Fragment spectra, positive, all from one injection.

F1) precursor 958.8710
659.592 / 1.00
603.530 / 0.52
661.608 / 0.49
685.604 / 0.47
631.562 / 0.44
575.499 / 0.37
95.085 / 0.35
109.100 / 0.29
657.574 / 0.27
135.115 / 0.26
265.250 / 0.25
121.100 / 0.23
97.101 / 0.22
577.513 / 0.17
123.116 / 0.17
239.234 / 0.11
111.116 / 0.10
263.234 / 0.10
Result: Level 3: TG 58:3 | C61H112O6 | [M+NH4]+. tR 72.2 min.
Fragment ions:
  95.085 C7H11+
  97.101 C7H13+
  109.100 C8H13+
  111.116 C8H15+
  121.100 C9H13+
  123.116 C9H15+
  135.115 C10H15+
  263.234 C18H31O+
  265.250 C18H33O+
  575.499 C37H67O4+
  577.513 C37H69O4+
  603.530 C39H71O4+
  631.562 C41H75O4+
  659.592 C43H79O4+
  661.608 C43H81O4+

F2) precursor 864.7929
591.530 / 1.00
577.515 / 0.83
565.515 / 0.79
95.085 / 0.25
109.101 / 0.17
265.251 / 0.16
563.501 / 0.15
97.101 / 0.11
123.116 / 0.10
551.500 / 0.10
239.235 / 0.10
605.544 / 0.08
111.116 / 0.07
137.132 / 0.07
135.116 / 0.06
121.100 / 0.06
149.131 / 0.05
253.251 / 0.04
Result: Level 3: TG 51:1 | C54H102O6 | [M+NH4]+. Only the total of carbons and double bonds is known. tR 71.0 min.
Fragment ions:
  95.085 C7H11+
  97.101 C7H13+
  109.101 C8H13+
  111.116 C8H15+
  121.100 C9H13+
  123.116 C9H15+
  135.116 C10H15+
  137.132 C10H17+
  149.131 C11H17+
  239.235 C16H31O+
  253.251 C17H33O+
  265.251 C18H33O+
  551.500 C35H67O4+
  563.501 C36H67O4+
  565.515 C36H69O4+
  577.515 C37H69O4+
  591.530 C38H71O4+
  605.544 C39H73O4+

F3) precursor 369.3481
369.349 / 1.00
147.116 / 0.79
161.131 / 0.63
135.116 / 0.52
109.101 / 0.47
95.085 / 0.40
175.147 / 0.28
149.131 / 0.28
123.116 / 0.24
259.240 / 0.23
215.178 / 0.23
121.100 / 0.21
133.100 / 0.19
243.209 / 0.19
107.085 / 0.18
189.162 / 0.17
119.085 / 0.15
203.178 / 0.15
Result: Composition C27H45+; not identified further. Class: Steroids and steroid derivatives. Confidence 1.00. tR 71.3 min.
Fragment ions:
  95.085 C7H11+
  107.085 C8H11+
  109.101 C8H13+
  119.085 C9H11+
  121.100 C9H13+
  123.116 C9H15+
  133.100 C10H13+
  135.116 C10H15+
  147.116 C11H15+
  149.131 C11H17+
  161.131 C12H17+
  175.147 C13H19+
  189.162 C14H21+
  203.178 C15H23+
  215.178 C16H23+
  243.209 C18H27+
  259.240 C19H31+
  369.349 C27H45+ precursor

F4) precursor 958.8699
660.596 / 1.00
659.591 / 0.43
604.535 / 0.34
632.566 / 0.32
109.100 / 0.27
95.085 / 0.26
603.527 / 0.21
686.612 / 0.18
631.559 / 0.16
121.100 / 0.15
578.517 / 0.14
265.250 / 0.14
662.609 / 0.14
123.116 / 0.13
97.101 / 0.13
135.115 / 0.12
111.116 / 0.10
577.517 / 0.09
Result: [M+NH4]+ of TG 58:3, C61H112O6 (rule-based lipid annotation). Sum composition; the individual chains are not resolved. tR 72.1 min.
Fragment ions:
  95.085 C7H11+
  97.101 C7H13+
  109.100 C8H13+
  111.116 C8H15+
  121.100 C9H13+
  123.116 C9H15+
  135.115 C10H15+
  265.250 C18H33O+
  577.517 C37H69O4+
  659.591 C43H79O4+

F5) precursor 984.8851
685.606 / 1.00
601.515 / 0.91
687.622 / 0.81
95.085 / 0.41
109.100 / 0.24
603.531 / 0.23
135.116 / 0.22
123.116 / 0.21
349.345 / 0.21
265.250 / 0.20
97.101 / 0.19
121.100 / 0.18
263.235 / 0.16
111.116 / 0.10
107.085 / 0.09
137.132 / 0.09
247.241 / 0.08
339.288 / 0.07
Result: triacylglycerol; TG 60:4; C63H114O6; [M+NH4]+. Only the total of carbons and double bonds is known. tR 72.2 min.
Fragment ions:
  95.085 C7H11+
  97.101 C7H13+
  107.085 C8H11+
  109.100 C8H13+
  111.116 C8H15+
  121.100 C9H13+
  123.116 C9H15+
  135.116 C10H15+
  137.132 C10H17+
  247.241 C18H31+
  263.235 C18H31O+
  265.250 C18H33O+
  339.288 C21H39O3+
  349.345 C24H45O+
  601.515 C39H69O4+
  603.531 C39H71O4+
  685.606 C45H81O4+
  687.622 C45H83O4+

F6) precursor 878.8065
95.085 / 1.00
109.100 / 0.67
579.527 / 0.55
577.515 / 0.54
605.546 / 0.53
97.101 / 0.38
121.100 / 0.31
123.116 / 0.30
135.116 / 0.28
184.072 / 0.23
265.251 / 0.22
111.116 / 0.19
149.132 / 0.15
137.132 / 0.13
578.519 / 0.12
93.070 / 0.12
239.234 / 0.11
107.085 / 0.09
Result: [M+NH4]+ of TG 52:1, C55H104O6 (rule-based lipid annotation). Only the total of carbons and double bonds is known. tR 71.9 min.
Fragment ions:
  93.070 C7H9+
  95.085 C7H11+
  97.101 C7H13+
  107.085 C8H11+
  109.100 C8H13+
  111.116 C8H15+
  121.100 C9H13+
  123.116 C9H15+
  135.116 C10H15+
  137.132 C10H17+
  149.132 C11H17+
  265.251 C18H33O+
  577.515 C37H69O4+
  605.546 C39H73O4+

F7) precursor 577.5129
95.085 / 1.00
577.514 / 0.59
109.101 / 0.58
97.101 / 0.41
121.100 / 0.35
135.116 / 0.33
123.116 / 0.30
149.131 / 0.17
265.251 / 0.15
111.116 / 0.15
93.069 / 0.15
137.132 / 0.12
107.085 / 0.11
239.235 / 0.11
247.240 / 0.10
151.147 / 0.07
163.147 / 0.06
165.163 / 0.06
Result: C37H69O4+; most likely C37H70O5 as [M+H-H2O]+. No structure assigned. Confidence 0.95. tR 71.0 min.
Fragment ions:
  93.069 C7H9+
  95.085 C7H11+
  97.101 C7H13+
  107.085 C8H11+
  109.101 C8H13+
  111.116 C8H15+
  121.100 C9H13+
  123.116 C9H15+
  135.116 C10H15+
  137.132 C10H17+
  149.131 C11H17+
  151.147 C11H19+
  163.147 C12H19+
  165.163 C12H21+
  239.235 C16H31O+
  247.240 C18H31+
  265.251 C18H33O+
  577.514 C37H69O4+ precursor

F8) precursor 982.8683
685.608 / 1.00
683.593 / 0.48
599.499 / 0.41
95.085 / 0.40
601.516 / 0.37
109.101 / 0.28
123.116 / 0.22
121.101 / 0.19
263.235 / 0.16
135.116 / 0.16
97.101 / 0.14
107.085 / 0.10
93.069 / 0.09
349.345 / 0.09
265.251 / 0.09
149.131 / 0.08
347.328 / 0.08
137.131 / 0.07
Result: [M+NH4]+ of TG 60:5, C63H112O6 (rule-based lipid annotation). Sum composition; the individual chains are not resolved. tR 71.7 min.
Fragment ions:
  93.069 C7H9+
  95.085 C7H11+
  97.101 C7H13+
  107.085 C8H11+
  109.101 C8H13+
  121.101 C9H13+
  123.116 C9H15+
  135.116 C10H15+
  137.131 C10H17+
  149.131 C11H17+
  263.235 C18H31O+
  265.251 C18H33O+
  347.328 C24H43O+
  349.345 C24H45O+
  599.499 C39H67O4+
  601.516 C39H69O4+
  683.593 C45H79O4+
  685.608 C45H81O4+

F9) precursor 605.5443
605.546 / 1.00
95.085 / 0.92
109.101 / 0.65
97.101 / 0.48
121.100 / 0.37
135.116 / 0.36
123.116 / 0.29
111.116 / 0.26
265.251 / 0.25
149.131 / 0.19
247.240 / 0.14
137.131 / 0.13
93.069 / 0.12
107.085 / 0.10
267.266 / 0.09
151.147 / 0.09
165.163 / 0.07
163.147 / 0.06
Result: C39H73O4+; most likely C39H74O5 as [M+H-H2O]+. No structure assigned. Confidence 0.95. tR 72.1 min.
Fragment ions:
  93.069 C7H9+
  95.085 C7H11+
  97.101 C7H13+
  107.085 C8H11+
  109.101 C8H13+
  111.116 C8H15+
  121.100 C9H13+
  123.116 C9H15+
  135.116 C10H15+
  137.131 C10H17+
  149.131 C11H17+
  151.147 C11H19+
  163.147 C12H19+
  165.163 C12H21+
  247.240 C18H31+
  265.251 C18H33O+
  267.266 C18H35O+
  605.546 C39H73O4+ precursor

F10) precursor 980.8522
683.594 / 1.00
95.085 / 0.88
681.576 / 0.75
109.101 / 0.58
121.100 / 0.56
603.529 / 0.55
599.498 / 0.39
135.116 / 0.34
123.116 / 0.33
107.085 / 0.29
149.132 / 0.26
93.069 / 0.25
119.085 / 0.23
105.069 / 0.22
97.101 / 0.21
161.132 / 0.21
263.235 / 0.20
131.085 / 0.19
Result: [M+NH4]+ of TG 60:6, C63H110O6 (rule-based lipid annotation). tR 71.2 min.
Fragment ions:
  93.069 C7H9+
  95.085 C7H11+
  97.101 C7H13+
  105.069 C8H9+
  107.085 C8H11+
  109.101 C8H13+
  119.085 C9H11+
  121.100 C9H13+
  123.116 C9H15+
  131.085 C10H11+
  135.116 C10H15+
  149.132 C11H17+
  161.132 C12H17+
  263.235 C18H31O+
  599.498 C39H67O4+
  603.529 C39H71O4+
  681.576 C45H77O4+
  683.594 C45H79O4+

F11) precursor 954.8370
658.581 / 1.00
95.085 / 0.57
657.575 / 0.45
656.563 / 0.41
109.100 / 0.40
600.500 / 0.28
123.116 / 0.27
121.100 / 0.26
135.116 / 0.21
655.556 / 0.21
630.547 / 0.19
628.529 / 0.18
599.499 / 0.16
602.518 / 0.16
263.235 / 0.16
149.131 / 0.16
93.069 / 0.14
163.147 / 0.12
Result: [M+NH4]+ of TG 58:5, C61H108O6 (rule-based lipid annotation). tR 71.0 min.
Fragment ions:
  93.069 C7H9+
  95.085 C7H11+
  109.100 C8H13+
  121.100 C9H13+
  123.116 C9H15+
  135.116 C10H15+
  149.131 C11H17+
  163.147 C12H19+
  263.235 C18H31O+
  599.499 C39H67O4+
  657.575 C43H77O4+

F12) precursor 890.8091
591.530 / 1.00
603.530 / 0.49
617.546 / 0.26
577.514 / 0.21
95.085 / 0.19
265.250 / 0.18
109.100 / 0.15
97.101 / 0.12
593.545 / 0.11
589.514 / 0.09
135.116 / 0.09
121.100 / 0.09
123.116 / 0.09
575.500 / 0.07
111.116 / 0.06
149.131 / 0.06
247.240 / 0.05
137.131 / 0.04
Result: [M+NH4]+ of TG 53:2, C56H104O6 (rule-based lipid annotation). Sum composition; the individual chains are not resolved. tR 71.0 min.
Fragment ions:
  95.085 C7H11+
  97.101 C7H13+
  109.100 C8H13+
  111.116 C8H15+
  121.100 C9H13+
  123.116 C9H15+
  135.116 C10H15+
  137.131 C10H17+
  149.131 C11H17+
  247.240 C18H31+
  265.250 C18H33O+
  575.500 C37H67O4+
  577.514 C37H69O4+
  589.514 C38H69O4+
  591.530 C38H71O4+
  593.545 C38H73O4+
  603.530 C39H71O4+
  617.546 C40H73O4+

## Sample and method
Source: Mus musculus
Preparation in this study: Modified Folch chloroform-methanol-water extraction; lipid layer in methanol; nanoUPLC HSS T3 column, 90 min gradient; Velos Orbitrap, HCD and CID, positive mode.
Strain: C57BL/6J
Material: lung
Method: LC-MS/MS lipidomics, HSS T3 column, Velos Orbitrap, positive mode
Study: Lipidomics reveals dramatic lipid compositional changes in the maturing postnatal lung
